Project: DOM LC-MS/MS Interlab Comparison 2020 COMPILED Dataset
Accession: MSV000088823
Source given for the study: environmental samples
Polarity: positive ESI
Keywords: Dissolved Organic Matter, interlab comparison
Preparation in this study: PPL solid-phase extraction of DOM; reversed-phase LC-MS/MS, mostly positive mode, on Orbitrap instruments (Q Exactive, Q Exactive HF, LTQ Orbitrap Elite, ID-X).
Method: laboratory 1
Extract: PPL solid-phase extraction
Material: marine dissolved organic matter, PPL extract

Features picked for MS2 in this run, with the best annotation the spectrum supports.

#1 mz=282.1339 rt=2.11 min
282.1344=1000 C14H20NO5+ (precursor)
265.1180=36
264.1606=34
264.1205=51
240.1228=48 C12H18NO4+ loss of C2H2O
237.1233=16
236.1650=17
236.1283=243 C13H18NO3+ loss of CH2O2
224.0919=104 C11H14NO4+ loss of C3H6O
222.1492=20
222.1128=34 C12H16NO3+ loss of C2H4O2
218.1179=30 C13H16NO2+ loss of CH2O2 + H2O
215.0562=26
208.1332=27 C12H18NO2+ loss of C2H2O3
206.0809=21 C11H12NO3+ loss of C3H8O2
197.0442=18 C9H9O5+ loss of C5H11N
194.1181=97 C11H16NO2+ loss of C3H4O3
191.1068=57 C12H15O2+ loss of C2H5NO3
190.1232=16 C12H16NO+ loss of C2H4O4
178.0864=122 C10H12NO2+
176.1076=21 C11H14NO+
170.0821=21 C8H12NO3+
169.0502=21 C8H9O4+
164.0703=16 C9H10NO2+
160.0762=35 C10H10NO+
151.0755=79 C9H11O2+
149.0964=83 C10H13O+
148.1122=18 C10H14N+
132.0809=16 C9H10N+
131.0857=16 C10H11+
127.0393=32 C6H7O3+
121.1015=15 C9H13+
111.0806=23 C7H11O+
107.0858=17 C8H11+
105.0702=28 C8H9+
103.0391=26 C4H7O3+
Annotation: Likely formula C14H19NO5 ([M+H]+, ion C14H20NO5+).

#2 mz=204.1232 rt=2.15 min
190.0712=40
187.0963=63 C9H15O4+ loss of NH3
186.1132=89 C9H16NO3+ loss of H2O
186.0659=415
172.0970=69 C8H14NO3+ loss of CH4O
169.0860=244 C9H13O3+ loss of H2O + NH3
162.0765=34
158.1176=38
158.0817=33
158.0475=33
154.0863=319 C8H12NO2+ loss of CH6O2
151.0751=41 C9H11O2+ loss of 2 H2O + NH3
144.1021=54 C7H14NO2+ loss of C2H4O2
144.0656=1000 C6H10NO3+ loss of C3H8O
141.0912=60 C8H13O2+ loss of CH5NO2
138.0549=110 C7H8NO2+ loss of C2H10O2
137.0596=46 C8H9O2+ loss of CH9NO2
130.0864=45 C6H12NO2+ loss of C3H6O2
130.0500=139 C5H8NO3+ loss of C4H10O
129.0909=30
128.1070=53 C7H14NO+ loss of C2H4O3
127.0754=43 C7H11O2+ loss of C2H7NO2
126.0915=310 C7H12NO+ loss of C2H6O3
126.0550=95 C6H8NO2+ loss of C3H10O2
123.0805=83 C8H11O+ loss of CH7NO3
116.0711=82 C5H10NO2+ loss of C4H8O2
113.0597=31
112.0758=62 C6H10NO+ loss of C3H8O3
111.0678=33
111.0441=37
109.0649=261 C7H9O+ loss of C2H9NO3
98.0602=85 C5H8NO+
97.0649=36
84.0445=99 C4H6NO+
83.0494=42 C5H7O+
Annotation: The ion is C9H18NO4+.

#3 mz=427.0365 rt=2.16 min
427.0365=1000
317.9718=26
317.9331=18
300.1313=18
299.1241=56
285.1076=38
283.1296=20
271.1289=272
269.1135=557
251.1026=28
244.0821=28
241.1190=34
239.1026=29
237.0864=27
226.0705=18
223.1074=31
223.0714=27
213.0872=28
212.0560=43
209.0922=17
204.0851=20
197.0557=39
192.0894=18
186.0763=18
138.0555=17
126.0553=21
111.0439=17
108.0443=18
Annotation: Not annotated.

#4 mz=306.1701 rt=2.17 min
306.1708=1000 C17H24NO4+ (precursor)
288.1598=17 C17H22NO3+ loss of H2O
288.1252=12
274.1447=116 C16H20NO3+ loss of CH4O
274.1144=10
256.1341=22 C16H18NO2+ loss of CH6O2
246.1497=16 C15H20NO2+ loss of C2H4O2
228.1388=30 C15H18NO+ loss of C2H6O3
193.8699=9
191.0700=10 C11H11O3+
158.0601=10 C10H8NO+
130.0864=8 C6H12NO2+
126.0550=18 C6H8NO2+
119.0856=10 C9H11+
110.0602=11 C6H8NO+
96.0809=133 C6H10N+
87.0444=11 C4H7O2+
84.0811=10 C5H10N+
84.0444=7 C4H6NO+
83.0727=10
83.0491=11 C5H7O+
79.9573=9
Annotation: Likely formula C17H23NO4 ([M+H]+, ion C17H24NO4+).
Structure candidates for C17H23NO4 [M+H]+, most likely first: COC1CC=C2CCN3CCCC4(O)COC(=O)C=C4C23C1, p=19%; not listed, p=81%

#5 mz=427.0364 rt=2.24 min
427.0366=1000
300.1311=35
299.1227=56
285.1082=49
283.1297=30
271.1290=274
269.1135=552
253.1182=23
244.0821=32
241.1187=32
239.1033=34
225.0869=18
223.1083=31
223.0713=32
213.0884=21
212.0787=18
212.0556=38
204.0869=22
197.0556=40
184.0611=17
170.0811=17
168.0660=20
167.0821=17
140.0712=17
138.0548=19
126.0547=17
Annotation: No annotation.

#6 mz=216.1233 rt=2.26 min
216.1231=561 C10H18NO4+ (precursor)
184.0970=306 C9H14NO3+ loss of CH4O
172.0971=184 C8H14NO3+ loss of C2H4O
166.0864=262 C9H12NO2+ loss of CH6O2
157.0862=62 C8H13O3+ loss of C2H5NO
156.1021=476 C8H14NO2+ loss of C2H4O2
142.0863=216 C7H12NO2+ loss of C3H6O2
140.0707=848 C7H10NO2+ loss of C3H8O2
139.0755=58 C8H11O2+ loss of C2H7NO2
138.0916=32
130.0860=34
125.0598=487 C7H9O2+ loss of C3H9NO2
124.0758=228 C7H10NO+ loss of C3H8O3
114.0913=44 C6H12NO+
113.0598=387 C6H9O2+
112.0757=37
110.0606=39
100.0759=46 C5H10NO+
99.0442=33
98.0601=1000 C5H8NO+
97.0649=148 C6H9O+
96.0810=40 C6H10N+
85.0650=78 C5H9O+
81.0338=31
Annotation: The ion is C10H18NO4+.

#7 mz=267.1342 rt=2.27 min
267.1346=1000 C13H19N2O4+ (precursor)
250.1088=49
249.1484=14
249.1235=290 C13H17N2O3+ loss of H2O
249.0881=41
235.1083=47 C12H15N2O3+ loss of CH4O
234.9570=17
232.0975=23 C13H14NO3+ loss of H2O + NH3
231.1135=150 C13H15N2O2+ loss of 2 H2O
221.1295=106 C12H17N2O2+ loss of CH2O2
217.0979=29 C12H13N2O2+ loss of CH6O2
208.2551=17
207.1143=20
207.0711=22
205.1339=37 C12H17N2O+ loss of CH2O3
203.1192=24
179.0817=56 C9H11N2O2+ loss of C4H8O2
166.1229=22 C10H16NO+
166.0866=270 C9H12NO2+
164.0942=19
161.0962=22 C11H13O+
152.0713=20 C8H10NO2+
151.0614=86
143.0703=29 C7H11O3+
136.0757=116 C8H10NO+
136.0657=19
136.0624=15
124.0763=19 C7H10NO+
120.0810=174 C8H10N+
113.0592=21 C6H9O2+
99.0441=32 C5H7O2+
95.0854=29 C7H11+
91.0544=18 C7H7+
84.0445=18 C4H6NO+
83.0492=22 C5H7O+
Annotation: Likely formula C13H18N2O4 ([M+H]+, ion C13H19N2O4+). Class: Carboxylic acids and derivatives.

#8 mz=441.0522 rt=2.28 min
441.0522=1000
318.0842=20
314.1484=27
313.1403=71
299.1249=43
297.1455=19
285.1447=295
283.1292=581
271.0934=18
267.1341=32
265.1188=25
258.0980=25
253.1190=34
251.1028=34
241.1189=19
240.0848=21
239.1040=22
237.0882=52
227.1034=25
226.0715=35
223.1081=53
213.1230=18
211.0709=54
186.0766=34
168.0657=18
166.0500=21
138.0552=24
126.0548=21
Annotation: No annotation.

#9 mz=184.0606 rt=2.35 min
184.0605=282 C8H10NO4+ (precursor)
170.0450=1000 C7H8NO4+ loss of CH2
142.0863=33
142.0501=599 C6H8NO3+ loss of C2H2O
106.0289=65 C6H4NO+ loss of C2H6O3
Annotation: Likely formula C8H9NO4 ([M+H]+, ion C8H10NO4+). Class: Pyridines and derivatives.
Structure candidates for C8H9NO4 [M+H]+, most likely first: methyl 5-(dihydroxymethyl)pyridine-2-carboxylate, COC(=O)c1ccc(C(O)O)cn1, p=16%; not listed, p=84%

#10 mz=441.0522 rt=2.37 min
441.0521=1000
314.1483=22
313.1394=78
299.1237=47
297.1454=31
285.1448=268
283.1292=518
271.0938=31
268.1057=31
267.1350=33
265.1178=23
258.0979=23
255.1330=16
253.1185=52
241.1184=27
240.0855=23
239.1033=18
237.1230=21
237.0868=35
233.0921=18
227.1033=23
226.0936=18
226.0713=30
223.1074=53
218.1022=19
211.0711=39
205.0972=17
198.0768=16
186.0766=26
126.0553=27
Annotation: No annotation.

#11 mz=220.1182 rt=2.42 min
203.0910=59 C9H15O5+ loss of NH3
202.1227=41
202.0858=38
188.0920=130 C8H14NO4+ loss of CH4O
185.0808=307 C9H13O4+ loss of H2O + NH3
170.0812=555 C8H12NO3+ loss of CH6O2
167.0701=69 C9H11O3+ loss of 2 H2O + NH3
159.1018=182 C8H15O3+ loss of CH3NO2
158.0081=37
152.0702=35
149.0600=77 C9H9O2+ loss of H9NO3
146.0811=38
143.0702=65 C7H11O3+ loss of C2H7NO2
142.0858=38
138.0551=672 C7H8NO2+ loss of C2H10O3
136.0618=43
128.0707=803 C6H10NO2+ loss of C3H8O3
127.0753=139 C7H11O2+ loss of C2H7NO3
126.0547=32
125.0593=54 C7H9O2+ loss of C2H9NO3
121.0645=65 C8H9O+ loss of CH9NO4
114.0551=72 C5H8NO2+
111.0805=32
111.0442=1000 C6H7O2+
110.0602=81 C6H8NO+
101.0598=31
100.0757=78 C5H10NO+
97.0647=36
97.0286=123 C5H5O2+
96.0445=704 C5H6NO+
95.0491=50 C6H7O+
88.0757=33
86.0600=44 C4H8NO+
85.0648=44 C5H9O+
85.0286=35
83.0493=42 C5H7O+
Annotation: The ion is C9H18NO5+.

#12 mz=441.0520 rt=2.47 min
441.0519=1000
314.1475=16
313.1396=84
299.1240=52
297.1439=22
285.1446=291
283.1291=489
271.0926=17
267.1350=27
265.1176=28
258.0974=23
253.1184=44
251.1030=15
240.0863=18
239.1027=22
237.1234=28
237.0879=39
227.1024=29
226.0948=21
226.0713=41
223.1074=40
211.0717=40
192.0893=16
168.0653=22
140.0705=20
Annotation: No confident match or formula.

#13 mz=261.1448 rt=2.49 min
243.1130=206
237.9089=38
229.1181=586 C10H17N2O4+ loss of CH4O
229.0969=121
215.1185=50
211.1079=1000 C10H15N2O3+ loss of CH6O2
201.1029=34
194.9405=42
193.0977=76 C10H13N2O2+ loss of CH8O3
169.0973=946 C8H13N2O2+ loss of C3H8O3
167.0817=130 C8H11N2O2+ loss of C3H10O3
152.0707=411 C8H10NO2+
151.0867=432 C8H11N2O+
128.0706=99 C6H10NO2+
127.0867=264 C6H11N2O+
125.0710=172 C6H9N2O+
110.0601=621 C6H8NO+
109.0761=127 C6H9N2+
82.0653=140 C5H8N+
Annotation: Likely formula C11H20N2O5 ([M+H]+, ion C11H21N2O5+).

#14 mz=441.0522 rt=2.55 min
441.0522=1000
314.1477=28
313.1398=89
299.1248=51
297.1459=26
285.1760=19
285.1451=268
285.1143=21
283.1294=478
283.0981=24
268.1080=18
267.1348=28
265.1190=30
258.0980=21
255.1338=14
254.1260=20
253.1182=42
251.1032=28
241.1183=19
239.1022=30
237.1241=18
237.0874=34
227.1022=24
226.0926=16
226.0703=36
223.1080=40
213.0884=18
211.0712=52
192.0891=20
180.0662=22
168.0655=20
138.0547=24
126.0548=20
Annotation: No annotation.

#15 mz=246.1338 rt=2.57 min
229.1080=402 C11H17O5+ loss of NH3
228.1230=569 C11H18NO4+ loss of H2O
214.0701=162
211.0972=376 C11H15O4+ loss of H2O + NH3
210.1135=232 C11H16NO3+ loss of 2 H2O
196.0973=321 C10H14NO3+ loss of CH6O2
196.0598=159
193.0850=315
186.0758=170 C8H12NO4+ loss of C3H8O
169.0497=167 C8H9O4+ loss of C3H11NO
168.0663=222 C8H10NO3+ loss of C3H10O2
160.0971=614 C7H14NO3+ loss of C4H6O2
158.0816=313 C7H12NO3+ loss of C4H8O2
154.0862=745 C8H12NO2+ loss of C3H8O3
154.0498=217
142.0862=506 C7H12NO2+
140.0702=204 C7H10NO2+
137.0967=223 C9H13O+
130.0856=168 C6H12NO2+
128.0708=929 C6H10NO2+
126.0549=1000 C6H8NO2+
124.0760=178 C7H10NO+
123.0798=207 C8H11O+
114.0551=295 C5H8NO2+
111.0439=260 C6H7O2+
110.0600=450 C6H8NO+
109.0648=279 C7H9O+
102.0549=299 C4H8NO2+
101.0598=224 C5H9O2+
100.0757=217 C5H10NO+
97.0649=180 C6H9O+
93.0700=206 C7H9+
84.0446=580 C4H6NO+
83.0493=466 C5H7O+
82.9954=160
82.0654=246 C5H8N+
Annotation: The ion is C11H20NO5+.

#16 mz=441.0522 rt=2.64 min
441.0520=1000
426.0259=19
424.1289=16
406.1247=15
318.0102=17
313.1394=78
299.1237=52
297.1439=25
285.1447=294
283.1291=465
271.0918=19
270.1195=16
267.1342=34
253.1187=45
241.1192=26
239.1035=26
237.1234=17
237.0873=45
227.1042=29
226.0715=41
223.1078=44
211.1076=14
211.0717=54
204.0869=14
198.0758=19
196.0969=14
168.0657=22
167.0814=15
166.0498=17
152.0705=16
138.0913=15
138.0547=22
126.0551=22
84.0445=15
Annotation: Unknown.

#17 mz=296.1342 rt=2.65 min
264.1072=60 C10H18NO7+ loss of CH4O
247.0815=136 C10H15O7+ loss of CH7NO
246.0967=57 C10H16NO6+ loss of CH6O2
229.0710=65 C10H13O6+ loss of CH9NO2
219.0866=336 C9H15O6+ loss of C2H7NO2
187.0603=1000 C8H11O5+
169.0499=99 C8H9O4+
145.0498=56 C6H9O4+
141.0547=65 C7H9O3+
129.0548=59 C6H9O3+
127.0391=608 C6H7O3+
109.0286=149 C6H5O2+
103.0391=56 C4H7O3+
99.0442=166 C5H7O2+
97.0286=636 C5H5O2+
85.0286=56 C4H5O2+
81.0337=78 C5H5O+
Annotation: Likely formula C11H18O8 ([M+NH4]+, ion C11H22NO8+).

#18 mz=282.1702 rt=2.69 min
282.1708=1000 C15H24NO4+ (precursor)
265.1191=46
264.1602=32 C15H22NO3+ loss of H2O
264.1219=46
264.0858=13
250.1062=17
246.1133=8
237.1243=15
236.1283=16 C13H18NO3+ loss of C2H6O
222.1483=20 C13H20NO2+ loss of C2H4O2
218.1171=9 C13H16NO2+ loss of C2H8O2
215.0556=47
214.1083=7 C10H16NO4+ loss of C5H8
208.1333=31 C12H18NO2+ loss of C3H6O2
204.1024=11 C12H14NO2+ loss of C3H10O2
197.0434=12
192.0641=9
188.1058=8
182.1543=95 C11H20NO+
169.9807=8
169.0496=7 C8H9O4+
152.0712=18 C8H10NO2+
150.0933=8
141.0558=8 C7H9O3+
129.0548=10 C6H9O3+
128.0709=8 C6H10NO2+
124.0760=9 C7H10NO+
121.1016=9 C9H13+
120.0802=7 C8H10N+
111.0443=41 C6H7O2+
110.0605=11 C6H8NO+
102.0548=7 C4H8NO2+
87.9276=9
84.0447=9 C4H6NO+
83.0494=25 C5H7O+
77.1009=7
Annotation: The ion is C15H24NO4+.
